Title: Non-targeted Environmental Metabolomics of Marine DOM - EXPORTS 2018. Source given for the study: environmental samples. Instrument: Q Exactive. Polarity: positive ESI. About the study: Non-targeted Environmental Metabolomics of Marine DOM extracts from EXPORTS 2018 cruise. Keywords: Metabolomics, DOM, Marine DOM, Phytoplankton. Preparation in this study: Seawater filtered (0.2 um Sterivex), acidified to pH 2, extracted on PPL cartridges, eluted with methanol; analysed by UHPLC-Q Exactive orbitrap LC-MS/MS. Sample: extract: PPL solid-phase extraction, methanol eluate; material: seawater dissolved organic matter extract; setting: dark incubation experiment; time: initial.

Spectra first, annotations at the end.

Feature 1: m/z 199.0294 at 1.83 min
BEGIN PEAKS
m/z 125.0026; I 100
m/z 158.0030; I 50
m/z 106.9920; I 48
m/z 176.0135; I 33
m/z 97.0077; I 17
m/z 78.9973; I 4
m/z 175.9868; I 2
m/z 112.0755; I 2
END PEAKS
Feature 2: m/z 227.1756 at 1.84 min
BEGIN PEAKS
m/z 100.1121; I 100; id C6H14N+ (C6H9NO2 lost)
m/z 227.1755; I 55; id precursor
m/z 209.1650; I 33; id C12H21N2O+ (H2O lost)
m/z 83.0858; I 4
m/z 139.0865; I 3
m/z 209.0948; I 2
END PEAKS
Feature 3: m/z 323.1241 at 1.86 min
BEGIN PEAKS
m/z 323.1237; I 100; id precursor
m/z 305.1133; I 27; id C15H17N2O5+ (H2O lost)
m/z 261.1240; I 13; id C14H17N2O3+ (CH2O3 lost)
m/z 287.1026; I 7; id C15H15N2O4+ (2 H2O lost)
m/z 277.1182; I 6; id C14H17N2O4+ (CH2O2 lost)
m/z 243.1136; I 4; id C14H15N2O2+ (CH4O4 lost)
m/z 217.1337; I 3; id C13H17N2O+ (C2H2O5 lost)
m/z 305.1482; I 3
m/z 259.1068; I 3
m/z 218.0811; I 3; id C12H12NO3+ (C3H7NO3 lost)
m/z 161.1074; I 3; id C10H13N2+ (C5H6O6 lost)
m/z 278.1019; I 3; id C14H16NO5+ (CH3NO lost)
m/z 233.1291; I 2; id C13H17N2O2+ (C2H2O4 lost)
m/z 151.0632; I 2
END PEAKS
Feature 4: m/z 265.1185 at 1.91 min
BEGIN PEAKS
m/z 265.1196; I 100; id precursor
m/z 247.1082; I 20; id C13H15N2O3+ (H2O lost)
m/z 248.0917; I 15; id C13H14NO4+ (NH3 lost)
m/z 220.0968; I 11; id C12H14NO3+ (CH3NO lost)
m/z 230.0819; I 6; id C13H12NO3+ (H2O + NH3 lost)
m/z 219.1137; I 6; id C12H15N2O2+ (CH2O2 lost)
m/z 229.0985; I 6
m/z 202.0863; I 4; id C12H12NO2+ (CH5NO2 lost)
m/z 221.1288; I 4; id C12H17N2O2+ (CO2 lost)
m/z 247.1442; I 4
m/z 123.0793; I 3
m/z 122.0712; I 3
m/z 237.1232; I 3; id C12H17N2O3+ (CO lost)
m/z 76.0945; I 3
END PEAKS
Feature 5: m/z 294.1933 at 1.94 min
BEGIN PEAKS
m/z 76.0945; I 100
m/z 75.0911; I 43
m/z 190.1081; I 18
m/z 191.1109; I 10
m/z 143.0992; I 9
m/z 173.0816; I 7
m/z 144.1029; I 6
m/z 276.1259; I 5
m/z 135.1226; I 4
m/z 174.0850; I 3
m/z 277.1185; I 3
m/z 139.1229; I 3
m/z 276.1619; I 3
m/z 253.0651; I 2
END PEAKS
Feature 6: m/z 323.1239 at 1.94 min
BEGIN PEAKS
m/z 323.1238; I 100; id precursor
m/z 305.1130; I 29; id C15H17N2O5+ (H2O lost)
m/z 261.1227; I 12; id C14H17N2O3+ (CH2O3 lost)
m/z 287.1020; I 12; id C15H15N2O4+ (2 H2O lost)
m/z 277.1177; I 8; id C14H17N2O4+ (CH2O2 lost)
m/z 259.1092; I 8
m/z 305.1497; I 7
m/z 306.0987; I 5
m/z 127.1044; I 5
m/z 260.0927; I 5; id C14H14NO4+ (CH5NO2 lost)
m/z 186.1331; I 5
m/z 279.1325; I 4
m/z 122.0600; I 4; id C7H8NO+
m/z 128.1077; I 4; id C7H14NO+ (C8H5NO5 lost)
END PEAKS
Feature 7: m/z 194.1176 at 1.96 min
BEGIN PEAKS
m/z 194.1175; I 100; id precursor
m/z 135.0441; I 41; id C8H7O2+ (C3H9N lost)
m/z 166.0863; I 11; id C9H12NO2+ (C2H4 lost)
m/z 147.1169; I 8
m/z 176.1068; I 7; id C11H14NO+ (H2O lost)
m/z 176.0704; I 5
m/z 107.0491; I 3; id C7H7O+ (C4H9NO lost)
m/z 148.1118; I 2; id C10H14N+ (CH2O2 lost)
m/z 148.0756; I 2; id C9H10NO+ (C2H6O lost)
m/z 176.0345; I 2
m/z 89.1065; I 2
m/z 91.0543; I 2; id C7H7+ (C4H9NO2 lost)
m/z 177.1019; I 2
m/z 136.1151; I 1
END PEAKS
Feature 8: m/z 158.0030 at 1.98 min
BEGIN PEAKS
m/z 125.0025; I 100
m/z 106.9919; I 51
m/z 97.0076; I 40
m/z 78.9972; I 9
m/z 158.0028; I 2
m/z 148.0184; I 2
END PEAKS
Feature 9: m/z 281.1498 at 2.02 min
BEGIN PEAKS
m/z 281.1500; I 100; id precursor
m/z 263.1391; I 27; id C14H19N2O3+ (H2O lost)
m/z 245.1286; I 26; id C14H17N2O2+ (2 H2O lost)
m/z 221.0924; I 7; id C11H13N2O3+ (C3H8O lost)
m/z 263.1027; I 5
m/z 123.0793; I 5
m/z 122.0711; I 3
m/z 235.1096; I 3
m/z 264.0857; I 2
m/z 219.1124; I 2; id C12H15N2O2+ (C2H6O2 lost)
m/z 235.1436; I 1; id C13H19N2O2+ (CH2O2 lost)
m/z 236.0919; I 1; id C12H14NO4+ (C2H7N lost)
m/z 136.0755; I 1; id C8H10NO+ (C6H11NO3 lost)
m/z 91.1133; I 1
END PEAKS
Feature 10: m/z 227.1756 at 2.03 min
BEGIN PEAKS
m/z 100.1121; I 100; id C6H14N+ (C6H9NO2 lost)
m/z 227.1753; I 47; id precursor
m/z 209.1650; I 29; id C12H21N2O+ (H2O lost)
m/z 83.0857; I 5; id C6H11+ (C6H12N2O2 lost)
m/z 139.0866; I 2
m/z 209.1286; I 2
END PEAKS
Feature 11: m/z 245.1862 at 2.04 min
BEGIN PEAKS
m/z 245.1860; I 100; id precursor
m/z 100.1120; I 94; id C6H14N+ (C6H11NO3 lost)
m/z 209.1648; I 23; id C12H21N2O+ (2 H2O lost)
m/z 227.1754; I 11; id C12H23N2O2+ (H2O lost)
m/z 117.1386; I 8; id C6H17N2+ (C6H8O3 lost)
m/z 83.0856; I 4; id C6H11+ (C6H14N2O3 lost)
m/z 210.1487; I 4; id C12H20NO2+ (H2O + NH3 lost)
END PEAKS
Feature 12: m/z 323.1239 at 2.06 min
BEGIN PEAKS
m/z 323.1236; I 100; id precursor
m/z 305.1129; I 35; id C15H17N2O5+ (H2O lost)
m/z 186.1079; I 21
m/z 187.1116; I 17; id C13H15O+ (C2H4N2O5 lost)
m/z 277.1177; I 13; id C14H17N2O4+ (CH2O2 lost)
m/z 305.1495; I 9
m/z 306.0978; I 9; id C15H16NO6+ (NH3 lost)
m/z 287.1019; I 8; id C15H15N2O4+ (2 H2O lost)
m/z 261.1230; I 7; id C14H17N2O3+ (CH2O3 lost)
m/z 259.1075; I 6; id C14H15N2O3+ (CH2O2 + H2O lost)
m/z 233.1290; I 5; id C13H17N2O2+ (C2H2O4 lost)
m/z 234.1125; I 5; id C13H16NO3+ (C2H3NO3 lost)
m/z 288.0865; I 5; id C15H14NO5+ (H2O + NH3 lost)
m/z 278.1045; I 4
END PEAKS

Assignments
1 (199.0294): No annotation.
2 (227.1756): The ion is C12H23N2O2+.
3 (323.1241): The ion is C15H19N2O6+.
4 (265.1185): The ion is C13H17N2O4+.
5 (294.1933): Unassigned.
6 (323.1239): The ion is C15H19N2O6+.
7 (194.1176): The ion is C11H16NO2+.
8 (158.0030): Not annotated.
9 (281.1498): The ion is C14H21N2O4+.
Structure candidates for C14H20N2O4 [M+H]+, most likely first: NCCCC(NC(Cc1ccccc1)C(=O)O)C(=O)O (15%) | 2,5-bis(propylamino)terephthalic acid, CCCNc1cc(C(=O)O)c(NCCC)cc1C(=O)O (9%) | something else (76%)
10 (227.1756): The ion is C12H23N2O2+.
11 (245.1862): Likely formula C12H24N2O3 ([M+H]+, ion C12H25N2O3+).
Structure candidates for C12H24N2O3 [M+H]+, most likely first: 6-(6-aminohexylamino)-6-oxohexanoic acid, NCCCCCCNC(=O)CCCCC(=O)O (in silico) (22%) | something else (78%)
12 (323.1239): The ion is C15H19N2O6+.
